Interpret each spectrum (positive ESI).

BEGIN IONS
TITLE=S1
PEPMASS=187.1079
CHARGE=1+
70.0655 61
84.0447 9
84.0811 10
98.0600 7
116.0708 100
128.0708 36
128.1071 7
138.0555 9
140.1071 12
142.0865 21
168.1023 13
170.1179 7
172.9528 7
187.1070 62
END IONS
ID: Likely formula C8H14N2O3 ([M+H]+, ion C8H15N2O3+). Likely class: Carboxylic acids and derivatives. Confidence 0.72. RT 0.3 min.
Possible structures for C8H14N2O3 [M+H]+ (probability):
  Alanyl-proline, CC(N)C(=O)N1CCCC1C(=O)O: 0.27
  something else: 0.73

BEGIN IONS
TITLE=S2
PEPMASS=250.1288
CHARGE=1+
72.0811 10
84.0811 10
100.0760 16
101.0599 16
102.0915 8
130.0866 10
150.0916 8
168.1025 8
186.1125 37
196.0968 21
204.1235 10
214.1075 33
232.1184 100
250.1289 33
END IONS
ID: Assigned ions: 232.1184 C10H18NO5+, 186.1125 C9H16NO3+. Likely formula C10H19NO6 ([M+H]+, ion C10H20NO6+). Confidence 0.92. RT 0.3 min.
Possible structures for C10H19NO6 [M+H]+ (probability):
  CC(C)C(NCC1(O)OCC(O)C1O)C(=O)O (in silico): 0.12
  CC(C)C(NCC(=O)C(O)C(O)CO)C(=O)O: 0.08
  something else: 0.80

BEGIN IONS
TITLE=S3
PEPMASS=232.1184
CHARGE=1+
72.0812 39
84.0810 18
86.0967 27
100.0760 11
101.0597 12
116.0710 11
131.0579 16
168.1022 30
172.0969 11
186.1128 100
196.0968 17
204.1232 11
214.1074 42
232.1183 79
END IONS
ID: Assigned ions: 214.1074 C10H16NO4+, 186.1128 C9H16NO3+, 168.1022 C9H14NO2+, 86.0967 C5H12N+, 84.0810 C5H10N+, 72.0812 C4H10N+. Composition C10H18NO5+; not identified further. Likely class: Carboxylic acids and derivatives. Confidence 0.99. RT 0.3 min.

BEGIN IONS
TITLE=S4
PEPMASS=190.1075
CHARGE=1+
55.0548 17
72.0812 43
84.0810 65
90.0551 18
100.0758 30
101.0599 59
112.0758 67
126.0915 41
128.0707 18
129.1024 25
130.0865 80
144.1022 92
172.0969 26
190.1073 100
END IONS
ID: Fragments: 144.1022 C7H14NO2+, 130.0865 C6H12NO2+, 112.0758 C6H10NO+, 101.0599 C5H9O2+, 84.0810 C5H10N+, 72.0812 C4H10N+. Composition C8H16NO4+; not identified further. Likely class: Carboxylic acids and derivatives. Confidence 1.00. RT 0.3 min.

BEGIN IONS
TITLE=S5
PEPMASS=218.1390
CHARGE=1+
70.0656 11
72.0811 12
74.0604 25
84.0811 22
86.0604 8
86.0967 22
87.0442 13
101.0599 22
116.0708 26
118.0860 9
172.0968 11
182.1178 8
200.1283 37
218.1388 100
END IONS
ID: Composition C10H20NO4+; not identified further. Confidence 0.99. RT 0.3 min.

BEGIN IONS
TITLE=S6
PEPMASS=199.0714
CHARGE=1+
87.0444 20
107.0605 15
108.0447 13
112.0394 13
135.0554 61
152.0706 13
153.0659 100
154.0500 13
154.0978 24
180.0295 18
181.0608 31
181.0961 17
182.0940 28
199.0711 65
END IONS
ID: Likely formula C8H10N2O4 ([M+H]+, ion C8H11N2O4+). Confidence 0.86. RT 0.4 min.

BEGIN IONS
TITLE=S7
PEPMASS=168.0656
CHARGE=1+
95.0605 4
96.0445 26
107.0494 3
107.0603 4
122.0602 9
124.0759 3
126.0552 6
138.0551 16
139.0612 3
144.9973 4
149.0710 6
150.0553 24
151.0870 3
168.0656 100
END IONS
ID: Main product ions: 150.0553 C8H8NO2+, 138.0551 C7H8NO2+, 122.0602 C7H8NO+, 96.0445 C5H6NO+. Composition C8H10NO3+; not identified further. Confidence 0.98. RT 0.4 min.

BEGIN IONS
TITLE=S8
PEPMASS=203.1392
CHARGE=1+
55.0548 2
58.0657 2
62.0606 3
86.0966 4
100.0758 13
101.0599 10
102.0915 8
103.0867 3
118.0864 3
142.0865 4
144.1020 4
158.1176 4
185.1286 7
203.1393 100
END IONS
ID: Main product ions: 101.0599 C5H9O2+, 100.0758 C5H10NO+. Composition C9H19N2O3+; not identified further. Confidence 0.99. RT 0.4 min.

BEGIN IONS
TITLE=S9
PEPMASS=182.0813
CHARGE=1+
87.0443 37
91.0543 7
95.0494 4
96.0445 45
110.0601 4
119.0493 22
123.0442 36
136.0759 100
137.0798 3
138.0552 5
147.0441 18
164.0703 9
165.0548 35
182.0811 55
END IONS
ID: C9H11NO3, [M+H]+: Tyrosine or an isomer (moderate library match). NC(Cc1ccc(O)cc1)C(=O)O. Compound class: Organic acids and derivatives > Carboxylic acids and derivatives. RT 0.4 min.

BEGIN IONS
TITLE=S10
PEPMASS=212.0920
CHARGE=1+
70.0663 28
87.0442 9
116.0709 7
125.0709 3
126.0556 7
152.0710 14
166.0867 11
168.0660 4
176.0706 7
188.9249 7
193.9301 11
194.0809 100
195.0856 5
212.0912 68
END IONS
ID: Main product ions: 194.0809 C10H12NO3+, 176.0706 C10H10NO2+, 166.0867 C9H12NO2+, 152.0710 C8H10NO2+, 116.0709 C5H10NO2+, 87.0442 C4H7O2+. Likely formula C10H13NO4 ([M+H]+, ion C10H14NO4+). Confidence 0.90. RT 0.4 min.
Possible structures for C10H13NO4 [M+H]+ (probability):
  4-[2-formyl-5-(hydroxymethyl)pyrrol-1-yl]butanoic acid, O=Cc1ccc(CO)n1CCCC(=O)O: 0.31
  something else: 0.69

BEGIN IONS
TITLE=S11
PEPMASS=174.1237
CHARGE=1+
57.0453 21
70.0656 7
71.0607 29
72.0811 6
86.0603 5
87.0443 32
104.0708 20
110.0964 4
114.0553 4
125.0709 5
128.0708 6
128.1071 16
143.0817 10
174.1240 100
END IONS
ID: Likely formula C7H15N3O2 ([M+H]+, ion C7H16N3O2+). Likely class: Carboxylic acids and derivatives. Confidence 0.91. RT 0.4 min.
Possible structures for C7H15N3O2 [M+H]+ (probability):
  CN=C(NC)NCCCC(=O)O (in silico): 0.21
  something else: 0.79

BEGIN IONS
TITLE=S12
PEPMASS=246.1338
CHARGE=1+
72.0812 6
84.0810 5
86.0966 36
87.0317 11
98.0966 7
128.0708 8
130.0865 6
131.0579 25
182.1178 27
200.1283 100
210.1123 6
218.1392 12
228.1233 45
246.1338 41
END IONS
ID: Composition C11H20NO5+; not identified further. Likely class: Carboxylic acids and derivatives. Confidence 1.00. RT 0.4 min.

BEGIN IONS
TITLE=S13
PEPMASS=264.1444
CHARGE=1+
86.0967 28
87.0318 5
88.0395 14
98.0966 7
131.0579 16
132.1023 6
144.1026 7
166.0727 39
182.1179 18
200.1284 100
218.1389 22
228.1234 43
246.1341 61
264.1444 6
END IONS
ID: Level 3: related to the [M+H]+ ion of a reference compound, CC(C)CC(NC(C=O)C(O)C(O)C(O)CO)C(=O)O, with -CH2O (-30.0106 Da). So [M+H]+ of C11H21NO6. The link is tentative. RT 0.4 min.

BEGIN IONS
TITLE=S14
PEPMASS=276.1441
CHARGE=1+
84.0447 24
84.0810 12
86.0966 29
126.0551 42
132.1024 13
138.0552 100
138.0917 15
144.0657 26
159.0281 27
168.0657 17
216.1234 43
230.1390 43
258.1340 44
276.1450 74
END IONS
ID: Peaks explained: 258.1340 C12H20NO5+, 230.1390 C11H20NO4+, 216.1234 C10H18NO4+, 138.0552 C7H8NO2+. Composition C12H22NO6+; not identified further. Likely class: Carboxylic acids and derivatives. Confidence 1.00. RT 0.4 min.
Possible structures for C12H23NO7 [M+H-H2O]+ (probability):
  CC(C)CC(NC(C=O)C(O)C(O)C(O)CO)C(=O)O: 0.25
  CC(C)CC(NCC(=O)C(O)C(O)C(O)CO)C(=O)O: 0.06
  something else: 0.69

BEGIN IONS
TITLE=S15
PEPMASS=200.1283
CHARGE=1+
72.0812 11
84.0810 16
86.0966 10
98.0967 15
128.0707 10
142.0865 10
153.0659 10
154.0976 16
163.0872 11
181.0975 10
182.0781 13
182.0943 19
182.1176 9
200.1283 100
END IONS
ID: Composition C10H18NO3+; not identified further. Confidence 1.00. RT 0.4 min.

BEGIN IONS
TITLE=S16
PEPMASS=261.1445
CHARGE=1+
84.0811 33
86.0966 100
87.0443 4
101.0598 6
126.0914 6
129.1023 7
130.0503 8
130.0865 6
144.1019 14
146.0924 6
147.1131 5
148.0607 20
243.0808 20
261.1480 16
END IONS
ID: C11H20N2O5, [M+H]+: Leu-Glu or an isomer (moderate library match). CC(C)CC(N)C(=O)NC(CCC(=O)O)C(=O)O. Belongs to Organic acids and derivatives / Carboxylic acids and derivatives. RT 0.4 min.

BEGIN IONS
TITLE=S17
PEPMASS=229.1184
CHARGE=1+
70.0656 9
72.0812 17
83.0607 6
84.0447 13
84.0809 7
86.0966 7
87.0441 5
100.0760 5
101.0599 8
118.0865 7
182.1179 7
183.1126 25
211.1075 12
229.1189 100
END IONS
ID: Likely formula C10H16N2O4 ([M+H]+, ion C10H17N2O4+). Likely class: Carboxylic acids and derivatives. Confidence 0.82. RT 0.4 min.

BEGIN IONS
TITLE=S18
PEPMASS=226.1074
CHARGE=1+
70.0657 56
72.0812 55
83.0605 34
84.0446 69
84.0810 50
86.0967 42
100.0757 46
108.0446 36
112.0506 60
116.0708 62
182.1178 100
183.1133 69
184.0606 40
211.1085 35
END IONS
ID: Composition C11H16NO4+; not identified further. Confidence 0.97. RT 0.4 min.

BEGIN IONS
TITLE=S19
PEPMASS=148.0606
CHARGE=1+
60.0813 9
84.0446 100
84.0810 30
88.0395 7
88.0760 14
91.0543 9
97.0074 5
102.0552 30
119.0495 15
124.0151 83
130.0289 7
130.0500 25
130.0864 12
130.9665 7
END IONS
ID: Peaks explained: 130.0500 C5H8NO3+, 102.0552 C4H8NO2+, 84.0446 C4H6NO+. [M+H]+ of C5H9NO4: glutamic acid, NC(CCC(=O)O)C(=O)O. Likely class: Carboxylic acids and derivatives. Confidence 0.91. RT 0.4 min.
Possible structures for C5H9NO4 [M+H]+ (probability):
  glutamic acid, NC(CCC(=O)O)C(=O)O: 0.91
  something else: 0.09

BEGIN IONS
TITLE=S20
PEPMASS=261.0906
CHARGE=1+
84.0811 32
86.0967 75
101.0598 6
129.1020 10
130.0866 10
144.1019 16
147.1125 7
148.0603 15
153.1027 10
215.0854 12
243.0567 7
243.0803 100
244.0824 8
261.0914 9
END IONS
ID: Fragments: 243.0803 C10H15N2O3S+, 215.0854 C9H15N2O2S+, 148.0603 C5H10NO4+, 144.1019 C7H14NO2+, 86.0967 C5H12N+, 84.0811 C5H10N+. Likely formula C10H16N2O4S ([M+H]+, ion C10H17N2O4S+). Likely class: Biotin and derivatives. Confidence 0.96. RT 0.5 min.
Possible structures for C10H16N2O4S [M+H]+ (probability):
  Biotin sulfoxide, O=C(O)CCCCC1C2NC(=O)NC2C[S+]1[O-]: 0.50
  O=C(O)CCCCC1SC(O)C2NC(=O)NC12: 0.04
  O=C(O)CCCCC1SCC2(O)NC(=O)NC12: 0.03
  O=C(O)CSCC(=O)NC1CCCCNC1=O: 0.03
  something else: 0.40

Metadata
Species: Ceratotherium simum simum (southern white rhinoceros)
MS platform: Q Exactive
Preparation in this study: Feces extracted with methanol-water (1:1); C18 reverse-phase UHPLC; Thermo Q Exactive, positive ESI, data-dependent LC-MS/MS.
Latitude and longitude as deposited: 32.88 N, 117.23 W
Setting: zoo
Health: healthy
Sex: female
Material: feces
Extract: methanol-water (1:1)
Method: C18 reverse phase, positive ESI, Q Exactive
Project: SD Zoo - Rhino fecal samples 2019
